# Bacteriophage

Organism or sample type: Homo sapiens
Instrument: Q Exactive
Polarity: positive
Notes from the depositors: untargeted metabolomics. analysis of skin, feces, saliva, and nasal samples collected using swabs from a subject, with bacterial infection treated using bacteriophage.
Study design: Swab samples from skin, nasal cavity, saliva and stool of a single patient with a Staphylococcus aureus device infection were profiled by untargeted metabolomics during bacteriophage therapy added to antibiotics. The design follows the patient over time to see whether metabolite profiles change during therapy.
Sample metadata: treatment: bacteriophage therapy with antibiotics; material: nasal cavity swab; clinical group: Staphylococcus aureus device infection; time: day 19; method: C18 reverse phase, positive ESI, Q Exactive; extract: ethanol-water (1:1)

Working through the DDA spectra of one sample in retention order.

{"id": 1, "prec_mz": 281.1534, "charge_state": "1+", "rt_s": 180, "peakList": [[105.0699, 2], [107.0491, 100, "C7H7O+"], [121.0648, 8, "C8H9O+"], [123.0416, 3], [133.0648, 73, "C9H9O+"], [145.0647, 5, "C10H9O+"], [147.0804, 43, "C10H11O+"], [159.0804, 2], [159.1168, 2], [161.0961, 10, "C11H13O+"], [173.0960, 3], [187.1117, 40, "C13H15O+ loss of C6H6O"], [281.1520, 9, "C19H21O2+ (precursor)"]]}
Ion formula C19H21O2+; adduct and structure open.

{"id": 2, "prec_mz": 295.1902, "charge_state": "1+", "rt_s": 182, "peakList": [[71.0495, 23, "C4H7O+"], [93.0699, 25, "C7H9+"], [95.0856, 34, "C7H11+"], [99.0440, 33, "C5H7O2+"], [99.0805, 27, "C6H11O+"], [107.0856, 41, "C8H11+"], [109.0649, 35, "C7H9O+"], [111.0806, 26, "C7H11O+"], [119.0854, 20, "C9H11+"], [123.0803, 32, "C8H11O+"], [125.0598, 35, "C7H9O2+"], [125.0961, 100, "C8H13O+"], [135.0804, 37, "C9H11O+"], [137.0959, 22, "C9H13O+"], [153.0911, 21, "C9H13O2+"], [159.1169, 23, "C12H15+"], [167.0702, 54, "C9H11O3+"], [209.1174, 21, "C12H17O3+ loss of C5H10O"], [237.0910, 79], [259.1693, 21, "C17H23O2+ loss of 2 H2O"], [277.1800, 25, "C17H25O3+ loss of H2O"], [295.1890, 35, "C17H27O4+ (precursor)"]]}
C17H27O4+; most likely C17H26O4 as [M+H]+. No structure assigned.

{"id": 3, "prec_mz": 277.1797, "charge_state": "1+", "rt_s": 183, "peakList": [[93.0701, 28, "C7H9+"], [95.0855, 27, "C7H11+"], [99.0441, 28, "C5H7O2+"], [107.0855, 39, "C8H11+"], [109.0649, 42, "C7H9O+"], [119.0857, 23, "C9H11+"], [121.1012, 23, "C9H13+"], [123.0805, 37, "C8H11O+"], [125.0961, 34, "C8H13O+"], [133.1012, 26, "C10H13+"], [135.0804, 46, "C9H11O+"], [137.0958, 21, "C9H13O+"], [145.1009, 25, "C11H13+"], [149.0962, 39, "C10H13O+"], [159.1165, 36, "C12H15+"], [161.0964, 20, "C11H13O+"], [173.0963, 20, "C12H13O+"], [173.1328, 22, "C13H17+"], [191.1066, 32, "C12H15O2+ loss of C5H10O"], [201.1276, 24, "C14H17O+ loss of C3H8O2"], [259.1693, 45, "C17H23O2+ loss of H2O"], [277.1799, 100, "C17H25O3+ (precursor)"]]}
Ion formula C17H25O3+; adduct and structure open.

{"id": 4, "prec_mz": 241.1433, "charge_state": "1+", "rt_s": 183, "peakList": [[55.0547, 11, "C4H7+"], [71.0494, 12, "C4H7O+"], [83.0490, 12, "C5H7O+"], [93.0699, 20, "C7H9+"], [95.0493, 12, "C6H7O+"], [95.0855, 100, "C7H11+"], [99.0441, 37, "C5H7O2+"], [101.0597, 73, "C5H9O2+"], [107.0857, 15, "C8H11+"], [119.0857, 16, "C9H11+"], [121.1012, 96, "C9H13+"], [123.0803, 12, "C8H11O+"], [129.0545, 38, "C6H9O3+"], [137.0960, 18, "C9H13O+"], [139.1117, 49, "C9H15O+"], [145.1016, 12, "C11H13+ loss of C2H8O4"], [163.1118, 53, "C11H15O+ loss of C2H6O3"], [165.0910, 12, "C10H13O2+ loss of C3H8O2"], [181.1222, 95, "C11H17O2+ loss of C2H4O2"], [205.1225, 26, "C13H17O2+ loss of 2 H2O"], [223.1327, 35, "C13H19O3+ loss of H2O"], [241.1402, 16]]}
Ion formula C13H21O4+; adduct and structure open.

{"id": 5, "prec_mz": 295.1328, "charge_state": "1+", "rt_s": 185, "peakList": [[191.0855, 3], [197.0120, 13], [199.0752, 12, "C13H11O2+ loss of C6H8O"], [209.0960, 7, "C15H13O+ loss of C4H6O2"], [211.0753, 16, "C14H11O2+ loss of C5H8O"], [215.0227, 6], [219.0805, 13, "C16H11O+ loss of C3H8O2"], [225.0911, 7, "C15H13O2+ loss of C4H6O"], [237.0910, 100, "C16H13O2+ loss of C3H6O"], [253.0858, 3], [253.1219, 2], [267.0539, 7], [277.1216, 4, "C19H17O2+ loss of H2O"], [285.0648, 2], [295.1300, 13, "C19H19O3+ (precursor)"]]}
Ion formula C19H19O3+; adduct and structure open.
